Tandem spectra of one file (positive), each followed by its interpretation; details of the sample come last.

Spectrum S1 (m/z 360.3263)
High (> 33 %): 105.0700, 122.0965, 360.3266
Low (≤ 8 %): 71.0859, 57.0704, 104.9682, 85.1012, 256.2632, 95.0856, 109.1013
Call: C24H42NO+; most likely C24H41NO as [M+H]+. No structure assigned. Likely class: Fatty Acyls. Estimated probability 0.98. Observed at 526 s.
Annotated peaks: 360.3266 = C24H42NO+ precursor; 122.0965 = C8H12N+; 105.0700 = C8H9+; 71.0859 = C5H11+; 57.0704 = C4H9+
Ranked candidates for C24H41NO [M+H]+: C16 0 N-Acyl 2-phenylethylamine, CCCCCCCCCCCCCCCC(=O)NCCc1ccccc1 (0.30); something else (0.70)

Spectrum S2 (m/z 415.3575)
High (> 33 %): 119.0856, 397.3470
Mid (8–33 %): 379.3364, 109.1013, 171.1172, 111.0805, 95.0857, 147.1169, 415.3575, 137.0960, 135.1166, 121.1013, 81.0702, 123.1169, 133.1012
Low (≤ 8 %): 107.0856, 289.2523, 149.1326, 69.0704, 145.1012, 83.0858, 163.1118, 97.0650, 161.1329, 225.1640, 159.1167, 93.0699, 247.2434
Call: C28H47O2+; most likely C28H46O2 as [M+H]+. No structure assigned. Likely class: Steroids and steroid derivatives. Estimated probability 0.87. Observed at 529 s.
Annotated peaks: 415.3575 = C28H47O2+ precursor; 397.3470 = C28H45O+ loss of H2O; 379.3364 = C28H43+ loss of 2 H2O; 289.2523 = C20H33O+ loss of C8H14O; 225.1640 = C17H21+ loss of C11H26O2; 171.1172 = C13H15+; 163.1118 = C11H15O+; 161.1329 = C12H17+; 159.1167 = C12H15+; 149.1326 = C11H17+; 147.1169 = C11H15+; 145.1012 = C11H13+; 137.0960 = C9H13O+; 135.1166 = C10H15+; 123.1169 = C9H15+; 119.0856 = C9H11+; 111.0805 = C7H11O+; 109.1013 = C8H13+; 107.0856 = C8H11+; 97.0650 = C6H9O+; 95.0857 = C7H11+; 93.0699 = C7H9+; 83.0858 = C6H11+; 81.0702 = C6H9+; 69.0704 = C5H9+

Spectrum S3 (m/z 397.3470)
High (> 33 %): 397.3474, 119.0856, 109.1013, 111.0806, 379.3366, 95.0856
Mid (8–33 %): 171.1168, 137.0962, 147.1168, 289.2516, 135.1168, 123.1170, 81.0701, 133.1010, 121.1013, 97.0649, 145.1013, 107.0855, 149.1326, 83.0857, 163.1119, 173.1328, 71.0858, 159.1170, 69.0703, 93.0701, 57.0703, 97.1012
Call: Composition C28H45O+; not identified further. Likely class: Steroids and steroid derivatives. Estimated probability 1.00. Observed at 530 s.
Annotated peaks: 397.3474 = C28H45O+ precursor; 379.3366 = C28H43+ loss of H2O; 289.2516 = C20H33O+ loss of C8H12; 173.1328 = C13H17+; 171.1168 = C13H15+; 163.1119 = C11H15O+; 159.1170 = C12H15+; 149.1326 = C11H17+; 147.1168 = C11H15+; 145.1013 = C11H13+; 137.0962 = C9H13O+; 135.1168 = C10H15+; 123.1170 = C9H15+; 119.0856 = C9H11+; 111.0806 = C7H11O+; 109.1013 = C8H13+; 107.0855 = C8H11+; 97.1012 = C7H13+; 97.0649 = C6H9O+; 95.0856 = C7H11+; 93.0701 = C7H9+; 83.0857 = C6H11+; 81.0701 = C6H9+; 71.0858 = C5H11+; 69.0703 = C5H9+; 57.0703 = C4H9+

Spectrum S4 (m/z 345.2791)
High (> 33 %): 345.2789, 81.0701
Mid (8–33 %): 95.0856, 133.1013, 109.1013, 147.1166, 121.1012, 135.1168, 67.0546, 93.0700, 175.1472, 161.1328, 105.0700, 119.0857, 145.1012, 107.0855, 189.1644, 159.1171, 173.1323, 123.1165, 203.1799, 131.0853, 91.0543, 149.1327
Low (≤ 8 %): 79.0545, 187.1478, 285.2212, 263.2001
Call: Composition C23H37O2+; not identified further. Estimated probability 0.98. Observed at 531 s.
Annotated peaks: 345.2789 = C23H37O2+ precursor; 285.2212 = C20H29O+ loss of C3H8O; 263.2001 = C17H27O2+ loss of C6H10; 203.1799 = C15H23+ loss of C8H14O2; 189.1644 = C14H21+ loss of C9H16O2; 187.1478 = C14H19+ loss of C9H18O2; 175.1472 = C13H19+ loss of C10H18O2; 173.1323 = C13H17+ loss of C10H20O2; 161.1328 = C12H17+ loss of C11H20O2; 159.1171 = C12H15+ loss of C11H22O2; 149.1327 = C11H17+ loss of C12H20O2; 147.1166 = C11H15+ loss of C12H22O2; 145.1012 = C11H13+; 135.1168 = C10H15+; 131.0853 = C10H11+; 123.1165 = C9H15+; 119.0857 = C9H11+; 109.1013 = C8H13+; 107.0855 = C8H11+; 105.0700 = C8H9+; 95.0856 = C7H11+; 93.0700 = C7H9+; 91.0543 = C7H7+; 81.0701 = C6H9+; 79.0545 = C6H7+; 67.0546 = C5H7+

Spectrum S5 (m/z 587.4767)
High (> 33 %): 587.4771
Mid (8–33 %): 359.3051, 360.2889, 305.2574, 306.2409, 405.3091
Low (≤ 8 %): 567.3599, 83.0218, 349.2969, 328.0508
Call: No annotation. Observed at 539 s.

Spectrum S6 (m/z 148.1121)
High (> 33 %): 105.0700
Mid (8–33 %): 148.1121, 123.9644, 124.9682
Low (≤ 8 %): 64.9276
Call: Composition C10H14N+; not identified further. Estimated probability 0.99. Observed at 549 s.
Annotated peaks: 148.1121 = C10H14N+ precursor; 105.0700 = C8H9+ loss of C2H5N

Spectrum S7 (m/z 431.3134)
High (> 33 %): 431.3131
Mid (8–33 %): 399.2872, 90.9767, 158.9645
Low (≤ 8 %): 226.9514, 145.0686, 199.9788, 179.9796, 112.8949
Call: No confident match or formula. Observed at 551 s.

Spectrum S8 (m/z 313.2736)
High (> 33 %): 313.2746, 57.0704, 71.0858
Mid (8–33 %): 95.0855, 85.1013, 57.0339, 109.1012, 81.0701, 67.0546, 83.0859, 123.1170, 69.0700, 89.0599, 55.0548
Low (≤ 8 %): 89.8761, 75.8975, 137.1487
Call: Composition C19H37O3+; not identified further. Likely class: Glycerolipids. Estimated probability 1.00. Observed at 565 s.
Annotated peaks: 313.2746 = C19H37O3+ precursor; 123.1170 = C9H15+ loss of C10H22O3; 109.1012 = C8H13+; 95.0855 = C7H11+; 85.1013 = C6H13+; 83.0859 = C6H11+; 81.0701 = C6H9+; 71.0858 = C5H11+; 69.0700 = C5H9+; 67.0546 = C5H7+; 57.0704 = C4H9+; 57.0339 = C3H5O+; 55.0548 = C4H7+

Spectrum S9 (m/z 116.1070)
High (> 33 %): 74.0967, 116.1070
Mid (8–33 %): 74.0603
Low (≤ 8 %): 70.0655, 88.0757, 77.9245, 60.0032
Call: Composition C6H14NO+; not identified further. Estimated probability 1.00. Observed at 571 s.
Annotated peaks: 116.1070 = C6H14NO+ precursor; 88.0757 = C4H10NO+ loss of C2H4; 74.0967 = C4H12N+ loss of C2H2O; 74.0603 = C3H8NO+ loss of C3H6; 70.0655 = C4H8N+ loss of C2H6O

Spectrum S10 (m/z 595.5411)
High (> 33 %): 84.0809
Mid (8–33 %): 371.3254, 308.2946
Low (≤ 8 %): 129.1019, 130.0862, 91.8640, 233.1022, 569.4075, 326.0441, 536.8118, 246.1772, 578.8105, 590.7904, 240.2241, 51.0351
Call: C36H71N2O4+; most likely C36H70N2O4 as [M+H]+. No structure assigned. Likely class: Carboxylic acids and derivatives. Estimated probability 0.98. Observed at 581 s.
Annotated peaks: 371.3254 = C21H43N2O3+; 308.2946 = C20H38NO+; 130.0862 = C6H12NO2+; 129.1019 = C6H13N2O+; 84.0809 = C5H10N+
Ranked candidates for C36H70N2O4 [M+H]+: CCCCCCCCCCCCCCC(=O)NCCCCC(NC(=O)CCCCCCCCCCCCCC)C(=O)O (in silico) (0.13); 2-(hexadecanoylamino)-6-(tetradecanoylamino)hexanoic acid, CCCCCCCCCCCCCCCC(=O)NC(CCCCNC(=O)CCCCCCCCCCCCC)C(=O)O (0.07); 6-(dodecanoylamino)-2-(octadecanoylamino)hexanoic acid, CCCCCCCCCCCCCCCCCC(=O)NC(CCCCNC(=O)CCCCCCCCCCC)C(=O)O (0.03); something else (0.77)

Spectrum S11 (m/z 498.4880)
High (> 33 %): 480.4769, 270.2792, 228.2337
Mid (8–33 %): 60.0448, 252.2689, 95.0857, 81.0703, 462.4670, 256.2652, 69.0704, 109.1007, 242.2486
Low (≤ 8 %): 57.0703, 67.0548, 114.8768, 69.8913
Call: C31H64NO3+; most likely C31H63NO3 as [M+H]+. No structure assigned. Likely class: Sphingolipids. Estimated probability 0.97. Observed at 591 s.
Annotated peaks: 480.4769 = C31H62NO2+ loss of H2O; 462.4670 = C31H60NO+ loss of 2 H2O; 270.2792 = C17H36NO+; 252.2689 = C17H34N+; 242.2486 = C15H32NO+; 109.1007 = C8H13+; 95.0857 = C7H11+; 81.0703 = C6H9+; 69.0704 = C5H9+; 67.0548 = C5H7+; 60.0448 = C2H6NO+; 57.0703 = C4H9+

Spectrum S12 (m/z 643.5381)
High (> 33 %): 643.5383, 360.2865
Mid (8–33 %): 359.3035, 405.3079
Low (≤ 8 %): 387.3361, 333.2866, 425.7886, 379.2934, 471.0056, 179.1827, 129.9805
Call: Unknown. Observed at 594 s.

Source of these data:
Source given for the study: environmental samples
Mass spectrometer: Q Exactive
Method: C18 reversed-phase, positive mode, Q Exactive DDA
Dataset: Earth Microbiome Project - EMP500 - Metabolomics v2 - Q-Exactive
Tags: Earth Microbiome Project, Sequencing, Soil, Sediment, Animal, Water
